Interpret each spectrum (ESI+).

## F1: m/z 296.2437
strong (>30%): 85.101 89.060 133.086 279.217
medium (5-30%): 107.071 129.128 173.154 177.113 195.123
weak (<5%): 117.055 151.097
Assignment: Likely formula C14H30O5 ([M+NH4]+, ion C14H34NO5+). Class: Organooxygen compounds. (p = 0.98). It comes off at 467 s.
Fragment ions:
279.217 = C14H31O5+
195.123 = C8H19O5+
151.097 = C6H15O4+
129.128 = C8H17O+
117.055 = C5H9O3+
107.071 = C4H11O3+
89.060 = C4H9O2+
85.101 = C6H13+
Candidates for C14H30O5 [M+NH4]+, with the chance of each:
2-[2-[2-[2-(4-methylpentoxy)ethoxy]ethoxy]ethoxy]ethanol, CC(C)CCCOCCOCCOCCOCCO, p=0.12
2-[2-[2-[2-(3-methylpentoxy)ethoxy]ethoxy]ethoxy]ethanol, CCC(C)CCOCCOCCOCCOCCO, p=0.05
2-[2-[2-(2-hexoxyethoxy)ethoxy]ethoxy]ethanol, CCCCCCOCCOCCOCCOCCO (in silico), p=0.04
not listed, p=0.79

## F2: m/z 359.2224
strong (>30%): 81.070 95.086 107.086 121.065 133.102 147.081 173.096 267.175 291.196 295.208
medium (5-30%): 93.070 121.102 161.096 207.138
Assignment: The ion is C22H31O4+. Class: Steroids and steroid derivatives. (p = 1.00). It comes off at 471 s.
Fragment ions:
291.196 = C18H27O3+
267.175 = C19H23O+
207.138 = C13H19O2+
173.096 = C12H13O+
161.096 = C11H13O+
147.081 = C10H11O+
121.102 = C9H13+
121.065 = C8H9O+
107.086 = C8H11+
95.086 = C7H11+
93.070 = C7H9+
81.070 = C6H9+

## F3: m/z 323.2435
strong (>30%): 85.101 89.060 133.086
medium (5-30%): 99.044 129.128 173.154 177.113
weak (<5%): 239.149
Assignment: Likely formula C16H34O6 ([M+H]+, ion C16H35O6+). Class: Organooxygen compounds. (p = 0.98). It comes off at 473 s.
Fragment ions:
239.149 = C10H23O6+
177.113 = C8H17O4+
173.154 = C10H21O2+
129.128 = C8H17O+
99.044 = C5H7O2+
89.060 = C4H9O2+
85.101 = C6H13+

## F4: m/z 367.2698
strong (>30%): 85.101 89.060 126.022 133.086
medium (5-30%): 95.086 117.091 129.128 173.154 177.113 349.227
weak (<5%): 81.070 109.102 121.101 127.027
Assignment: Likely formula C18H38O7 ([M+H]+, ion C18H39O7+). Class: Organooxygen compounds. (p = 0.94). It comes off at 479 s.
Fragment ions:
177.113 = C8H17O4+
173.154 = C10H21O2+
129.128 = C8H17O+
121.101 = C9H13+
117.091 = C6H13O2+
109.102 = C8H13+
95.086 = C7H11+
89.060 = C4H9O2+
85.101 = C6H13+
81.070 = C6H9+
Candidates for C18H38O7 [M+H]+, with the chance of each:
CCC(C)CCOCCOCCOCCOCCOCCOCCO, p=0.09
CCCCCCOCCOCCOCCOCCOCCOCCO, p=0.08
not listed, p=0.83

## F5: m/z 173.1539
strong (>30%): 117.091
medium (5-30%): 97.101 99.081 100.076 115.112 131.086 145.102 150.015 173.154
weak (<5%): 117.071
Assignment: Likely formula C10H20O2 ([M+H]+, ion C10H21O2+). (p = 0.93). It comes off at 480 s.
Fragment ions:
173.154 = C10H21O2+ precursor
117.091 = C6H13O2+
115.112 = C7H15O+
99.081 = C6H11O+
97.101 = C7H13+

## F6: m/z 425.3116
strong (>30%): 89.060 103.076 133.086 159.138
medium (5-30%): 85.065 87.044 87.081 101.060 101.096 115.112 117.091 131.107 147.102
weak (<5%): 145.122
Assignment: Likely formula C21H44O8 ([M+H]+, ion C21H45O8+). Class: Organooxygen compounds. (p = 0.98). It comes off at 481 s.
Fragment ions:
159.138 = C9H19O2+
147.102 = C7H15O3+
145.122 = C8H17O2+
131.107 = C7H15O2+
117.091 = C6H13O2+
115.112 = C7H15O+
103.076 = C5H11O2+
101.096 = C6H13O+
101.060 = C5H9O2+
89.060 = C4H9O2+
87.081 = C5H11O+
87.044 = C4H7O2+
85.065 = C5H9O+
Candidates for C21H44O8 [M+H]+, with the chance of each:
CCCCOCCOCCOCCOCCOCCOCCOCCOC(C)C, p=0.07
CCCCOCCOCCOCCOCCOCCOCCOCCOCCC (in silico), p=0.06
not listed, p=0.87

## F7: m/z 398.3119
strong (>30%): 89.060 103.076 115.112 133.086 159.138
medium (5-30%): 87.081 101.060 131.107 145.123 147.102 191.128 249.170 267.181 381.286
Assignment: Likely formula C19H40O7 ([M+NH4]+, ion C19H44NO7+). Class: Organooxygen compounds. (p = 0.98). It comes off at 481 s.
Fragment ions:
381.286 = C19H41O7+
267.181 = C12H27O6+
191.128 = C9H19O4+
159.138 = C9H19O2+
147.102 = C7H15O3+
145.123 = C8H17O2+
131.107 = C7H15O2+
115.112 = C7H15O+
103.076 = C5H11O2+
101.060 = C5H9O2+
89.060 = C4H9O2+
87.081 = C5H11O+

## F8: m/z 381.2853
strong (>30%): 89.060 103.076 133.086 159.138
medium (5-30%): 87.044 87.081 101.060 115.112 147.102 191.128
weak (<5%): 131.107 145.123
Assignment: Likely formula C19H40O7 ([M+H]+, ion C19H41O7+). Class: Organooxygen compounds. (p = 0.99). It comes off at 482 s.
Fragment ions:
191.128 = C9H19O4+
159.138 = C9H19O2+
147.102 = C7H15O3+
145.123 = C8H17O2+
131.107 = C7H15O2+
115.112 = C7H15O+
103.076 = C5H11O2+
101.060 = C5H9O2+
89.060 = C4H9O2+
87.081 = C5H11O+
87.044 = C4H7O2+

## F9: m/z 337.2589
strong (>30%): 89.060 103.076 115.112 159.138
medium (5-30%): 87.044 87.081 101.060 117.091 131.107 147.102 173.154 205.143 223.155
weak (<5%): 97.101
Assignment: Likely formula C17H36O6 ([M+H]+, ion C17H37O6+). (p = 0.98). It comes off at 482 s.
Fragment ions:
223.155 = C10H23O5+
205.143 = C10H21O4+
173.154 = C10H21O2+
159.138 = C9H19O2+
147.102 = C7H15O3+
131.107 = C7H15O2+
117.091 = C6H13O2+
115.112 = C7H15O+
103.076 = C5H11O2+
101.060 = C5H9O2+
97.101 = C7H13+
89.060 = C4H9O2+
87.081 = C5H11O+
87.044 = C4H7O2+

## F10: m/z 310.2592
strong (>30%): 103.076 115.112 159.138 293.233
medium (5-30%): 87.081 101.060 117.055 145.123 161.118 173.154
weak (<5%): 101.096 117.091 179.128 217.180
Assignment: Likely formula C15H32O5 ([M+NH4]+, ion C15H36NO5+). Class: Organooxygen compounds. (p = 0.97). It comes off at 482 s.
Fragment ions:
293.233 = C15H33O5+
217.180 = C12H25O3+
179.128 = C8H19O4+
161.118 = C8H17O3+
159.138 = C9H19O2+
145.123 = C8H17O2+
117.091 = C6H13O2+
117.055 = C5H9O3+
115.112 = C7H15O+
103.076 = C5H11O2+
101.096 = C6H13O+
101.060 = C5H9O2+
87.081 = C5H11O+
Candidates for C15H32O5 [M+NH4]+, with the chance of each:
CCCCOCCCOCCCOCCOCCCO (in silico), p=0.07
CCCCOCCCOCCCOCCOCCOC (in silico), p=0.04
not listed, p=0.89

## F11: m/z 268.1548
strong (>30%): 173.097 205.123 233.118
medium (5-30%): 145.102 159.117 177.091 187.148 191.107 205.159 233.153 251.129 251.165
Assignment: Likely formula C14H18O4 ([M+NH4]+, ion C14H22NO4+). (p = 1.00). It comes off at 484 s.
Fragment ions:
251.129 = C14H19O4+
233.118 = C14H17O3+
205.123 = C13H17O2+
191.107 = C12H15O2+
177.091 = C11H13O2+
173.097 = C12H13O+
159.117 = C12H15+
145.102 = C11H13+
Candidates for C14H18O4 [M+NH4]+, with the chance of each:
COC(=O)C(C)c1ccc(CC(C)C(=O)O)cc1 (in silico), p=0.12
not listed, p=0.88

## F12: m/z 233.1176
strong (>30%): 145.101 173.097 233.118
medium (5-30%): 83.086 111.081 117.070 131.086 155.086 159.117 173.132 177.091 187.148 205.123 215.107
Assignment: The ion is C14H17O3+. (p = 1.00). It comes off at 485 s.
Fragment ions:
233.118 = C14H17O3+ precursor
215.107 = C14H15O2+
205.123 = C13H17O2+
177.091 = C11H13O2+
173.097 = C12H13O+
159.117 = C12H15+
155.086 = C12H11+
145.101 = C11H13+
131.086 = C10H11+
117.070 = C9H9+
111.081 = C7H11O+
83.086 = C6H11+

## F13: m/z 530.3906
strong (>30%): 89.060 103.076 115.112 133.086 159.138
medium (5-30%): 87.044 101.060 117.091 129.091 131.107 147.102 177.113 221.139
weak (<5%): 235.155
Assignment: Likely formula C25H52O10 ([M+NH4]+, ion C25H56NO10+). Class: Organooxygen compounds. (p = 0.94). It comes off at 485 s.
Fragment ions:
235.155 = C11H23O5+
221.139 = C10H21O5+
177.113 = C8H17O4+
159.138 = C9H19O2+
147.102 = C7H15O3+
131.107 = C7H15O2+
129.091 = C7H13O2+
117.091 = C6H13O2+
115.112 = C7H15O+
103.076 = C5H11O2+
101.060 = C5H9O2+
89.060 = C4H9O2+
87.044 = C4H7O2+

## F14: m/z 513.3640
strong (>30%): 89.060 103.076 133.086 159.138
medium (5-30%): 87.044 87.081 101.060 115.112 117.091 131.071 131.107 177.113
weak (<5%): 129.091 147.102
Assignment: The ion is C25H53O10+. Class: Organooxygen compounds. (p = 0.97). It comes off at 488 s.
Fragment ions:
177.113 = C8H17O4+
159.138 = C9H19O2+
147.102 = C7H15O3+
131.107 = C7H15O2+
131.071 = C6H11O3+
129.091 = C7H13O2+
117.091 = C6H13O2+
115.112 = C7H15O+
103.076 = C5H11O2+
101.060 = C5H9O2+
89.060 = C4H9O2+
87.081 = C5H11O+
87.044 = C4H7O2+

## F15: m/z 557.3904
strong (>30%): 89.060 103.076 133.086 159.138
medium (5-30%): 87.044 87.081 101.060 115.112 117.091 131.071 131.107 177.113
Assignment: The ion is C27H57O11+. Class: Organooxygen compounds. (p = 0.97). It comes off at 490 s.
Fragment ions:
177.113 = C8H17O4+
159.138 = C9H19O2+
131.107 = C7H15O2+
131.071 = C6H11O3+
117.091 = C6H13O2+
115.112 = C7H15O+
103.076 = C5H11O2+
101.060 = C5H9O2+
89.060 = C4H9O2+
87.081 = C5H11O+
87.044 = C4H7O2+

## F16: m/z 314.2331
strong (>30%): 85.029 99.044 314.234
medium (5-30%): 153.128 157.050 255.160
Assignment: acylcarnitine; CAR 10:1; C17H31NO4; [M+H]+. Double-bond position and branching are not determined. It comes off at 491 s.
Fragment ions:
314.234 = C17H32NO4+ precursor
255.160 = C14H23O4+
157.050 = C7H9O4+
153.128 = C10H17O+
99.044 = C5H7O2+
85.029 = C4H5O2+

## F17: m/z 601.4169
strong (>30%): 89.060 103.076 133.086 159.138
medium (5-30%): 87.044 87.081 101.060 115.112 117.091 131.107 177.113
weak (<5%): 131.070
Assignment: The ion is C29H61O12+. Class: Organooxygen compounds. (p = 0.97). It comes off at 493 s.
Fragment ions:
177.113 = C8H17O4+
159.138 = C9H19O2+
131.107 = C7H15O2+
131.070 = C6H11O3+
117.091 = C6H13O2+
115.112 = C7H15O+
103.076 = C5H11O2+
101.060 = C5H9O2+
89.060 = C4H9O2+
87.081 = C5H11O+
87.044 = C4H7O2+

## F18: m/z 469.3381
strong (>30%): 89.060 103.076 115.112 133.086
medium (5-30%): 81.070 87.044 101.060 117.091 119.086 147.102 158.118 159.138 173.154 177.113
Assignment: Likely formula C23H48O9 ([M+H]+, ion C23H49O9+). (p = 0.95). It comes off at 494 s.
Fragment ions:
177.113 = C8H17O4+
173.154 = C10H21O2+
159.138 = C9H19O2+
147.102 = C7H15O3+
119.086 = C9H11+
117.091 = C6H13O2+
115.112 = C7H15O+
103.076 = C5H11O2+
101.060 = C5H9O2+
89.060 = C4H9O2+
87.044 = C4H7O2+
81.070 = C6H9+

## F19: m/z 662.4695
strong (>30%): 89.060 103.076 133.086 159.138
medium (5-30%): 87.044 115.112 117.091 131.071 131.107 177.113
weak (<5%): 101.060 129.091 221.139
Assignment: Likely formula C31H64O13 ([M+NH4]+, ion C31H68NO13+). Class: Organooxygen compounds. (p = 0.97). It comes off at 494 s.
Fragment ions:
221.139 = C10H21O5+
177.113 = C8H17O4+
159.138 = C9H19O2+
131.107 = C7H15O2+
131.071 = C6H11O3+
129.091 = C7H13O2+
117.091 = C6H13O2+
115.112 = C7H15O+
103.076 = C5H11O2+
101.060 = C5H9O2+
89.060 = C4H9O2+
87.044 = C4H7O2+

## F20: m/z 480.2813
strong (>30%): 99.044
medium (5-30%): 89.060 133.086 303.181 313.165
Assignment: Likely formula C22H38O10 ([M+NH4]+, ion C22H42NO10+). (p = 0.95). It comes off at 494 s.
Fragment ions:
303.181 = C15H27O6+
99.044 = C5H7O2+
89.060 = C4H9O2+

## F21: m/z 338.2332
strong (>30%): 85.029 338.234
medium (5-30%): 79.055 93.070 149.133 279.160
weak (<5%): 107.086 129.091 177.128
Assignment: [M+H]+ of CAR 12:3, C19H31NO4 (rule-based lipid annotation). The chain is known only by its carbons and double bonds. It comes off at 496 s.
Fragment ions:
338.234 = C19H32NO4+ precursor
279.160 = C16H23O4+
177.128 = C12H17O+
149.133 = C11H17+
129.091 = C7H13O2+
107.086 = C8H11+
93.070 = C7H9+
85.029 = C4H5O2+
79.055 = C6H7+

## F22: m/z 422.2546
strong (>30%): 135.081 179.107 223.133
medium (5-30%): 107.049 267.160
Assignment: The ion is C23H36NO6+. Class: Benzene and substituted derivatives. (p = 1.00). It comes off at 498 s.
Fragment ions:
267.160 = C15H23O4+
223.133 = C13H19O3+
179.107 = C11H15O2+
135.081 = C9H11O+
107.049 = C7H7O+

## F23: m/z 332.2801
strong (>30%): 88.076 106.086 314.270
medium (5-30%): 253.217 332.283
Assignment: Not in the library, but it fragments like 3-hydroxytetradecanoyl threonine (CCCCCCCCCCCC(O)CC(=O)NC(C(=O)O)C(C)O) offset by -13.9793 = +H2 -O. So [M+H]+ of C18H37NO4. The link is tentative. It comes off at 501 s.
Fragment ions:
332.283 = C18H38NO4+ precursor
314.270 = C18H36NO3+
106.086 = C4H12NO2+
88.076 = C4H10NO+

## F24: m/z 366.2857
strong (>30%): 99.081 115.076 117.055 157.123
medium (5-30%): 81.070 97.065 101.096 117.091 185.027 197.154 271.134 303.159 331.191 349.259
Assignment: Likely formula C18H36O6 ([M+NH4]+, ion C18H40NO6+). (p = 0.94). It comes off at 502 s.
Fragment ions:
349.259 = C18H37O6+
197.154 = C12H21O2+
157.123 = C9H17O2+
117.091 = C6H13O2+
117.055 = C5H9O3+
115.076 = C6H11O2+
101.096 = C6H13O+
99.081 = C6H11O+
97.065 = C6H9O+
81.070 = C6H9+

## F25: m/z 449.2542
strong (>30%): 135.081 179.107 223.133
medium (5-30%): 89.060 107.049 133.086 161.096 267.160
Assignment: Likely formula C25H36O7 ([M+H]+, ion C25H37O7+). Class: Benzene and substituted derivatives. (p = 0.98). It comes off at 502 s.
Fragment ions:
267.160 = C15H23O4+
223.133 = C13H19O3+
179.107 = C11H15O2+
161.096 = C11H13O+
135.081 = C9H11O+
107.049 = C7H7O+
Candidates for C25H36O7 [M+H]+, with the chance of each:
CC(C)(c1ccc(OCCOCCO)cc1)c1ccc(OCCOCCOCCO)cc1 (in silico), p=0.14
CC(C)(c1ccc(OCCOCCO)cc1)c1ccc(OCCOCCO)c(CCO)c1, p=0.07
CC(C)(c1ccc(OCCO)cc1)c1ccc(OCCOCCOCCOCCO)cc1 (in silico), p=0.05
not listed, p=0.74

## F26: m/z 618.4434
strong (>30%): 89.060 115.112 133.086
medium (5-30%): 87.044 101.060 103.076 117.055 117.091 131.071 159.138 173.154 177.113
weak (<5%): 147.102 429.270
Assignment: Likely formula C29H60O12 ([M+NH4]+, ion C29H64NO12+). Class: Organooxygen compounds. (p = 0.95). It comes off at 503 s.
Fragment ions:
429.270 = C19H41O10+
177.113 = C8H17O4+
173.154 = C10H21O2+
159.138 = C9H19O2+
147.102 = C7H15O3+
131.071 = C6H11O3+
117.091 = C6H13O2+
117.055 = C5H9O3+
115.112 = C7H15O+
103.076 = C5H11O2+
101.060 = C5H9O2+
89.060 = C4H9O2+
87.044 = C4H7O2+

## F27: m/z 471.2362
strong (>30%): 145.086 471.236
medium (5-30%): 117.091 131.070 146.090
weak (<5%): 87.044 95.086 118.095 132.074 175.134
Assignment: Likely formula C25H36O7 ([M+Na]+, ion C25H36NaO7+). Class: Benzene and substituted derivatives. Another ion of the same compound would help confirm this. (p = 0.91). It comes off at 503 s.
Fragment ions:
471.236 = C25H36NaO7+ precursor
175.134 = C9H19O3+
145.086 = C7H13O3+
131.070 = C6H11O3+
117.091 = C6H13O2+
95.086 = C7H11+
87.044 = C4H7O2+

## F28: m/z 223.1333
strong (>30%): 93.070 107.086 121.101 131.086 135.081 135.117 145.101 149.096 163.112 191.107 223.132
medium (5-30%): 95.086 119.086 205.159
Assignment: Not annotated. It comes off at 505 s.

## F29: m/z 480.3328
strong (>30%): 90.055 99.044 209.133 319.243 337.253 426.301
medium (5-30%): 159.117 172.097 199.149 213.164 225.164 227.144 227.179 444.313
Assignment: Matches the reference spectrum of Ala-CA. Formula C27H45NO6, ion [M+H]+, structure CC(NC(=O)CCC(C)C1CCC2C3C(O)CC4CC(O)CCC4(C)C3CC(O)C12C)C(=O)O. It comes off at 506 s.
Fragment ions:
444.313 = C27H42NO4+
426.301 = C27H40NO3+
337.253 = C24H33O+
319.243 = C24H31+
227.179 = C17H23+
227.144 = C16H19O+
225.164 = C17H21+
213.164 = C16H21+
209.133 = C16H17+
199.149 = C15H19+
172.097 = C8H14NO3+ from *C(C)CCC(=O)NC(C)C(=O)O
159.117 = C12H15+
90.055 = C3H8NO2+

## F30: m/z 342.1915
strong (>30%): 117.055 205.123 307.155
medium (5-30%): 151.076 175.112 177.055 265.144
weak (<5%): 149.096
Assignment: Likely formula C17H24O6 ([M+NH4]+, ion C17H28NO6+). (p = 0.99). It comes off at 506 s.
Fragment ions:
307.155 = C17H23O5+
265.144 = C15H21O4+
205.123 = C13H17O2+
177.055 = C10H9O3+
175.112 = C12H15O+
151.076 = C9H11O2+
149.096 = C10H13O+
117.055 = C5H9O3+

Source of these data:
Source given for the study: environmental samples
Instrument: Q Exactive
Material: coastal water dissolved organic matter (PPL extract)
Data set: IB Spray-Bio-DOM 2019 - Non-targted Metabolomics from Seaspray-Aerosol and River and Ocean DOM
